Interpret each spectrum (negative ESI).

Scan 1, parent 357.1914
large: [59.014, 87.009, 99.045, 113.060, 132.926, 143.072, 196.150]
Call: Composition C18H29O7-; not identified further. Retention 317 s. Energy setting: 30.

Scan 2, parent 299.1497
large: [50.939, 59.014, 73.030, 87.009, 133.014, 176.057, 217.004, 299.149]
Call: Composition C15H23O6-; not identified further. This ion alone may not settle the call. Retention 317 s. Energy setting: 30.

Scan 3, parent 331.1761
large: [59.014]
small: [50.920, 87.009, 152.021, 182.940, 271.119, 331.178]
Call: Composition C16H27O7-; not identified further. Retention 317 s. Energy setting: 30.

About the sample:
Species: Caenorhabditis elegans
Mass spectrometer: Thermo Orbitrap ID-X Tribrid
Sample metadata: material: whole worms (day 1 adults); method: negative mode lipidomics, C18; medium: NGM plates with OP50, 51 mM NaCl; genotype: wild type; time: day 1 adult; sample source: C.Elegans tissue
Project: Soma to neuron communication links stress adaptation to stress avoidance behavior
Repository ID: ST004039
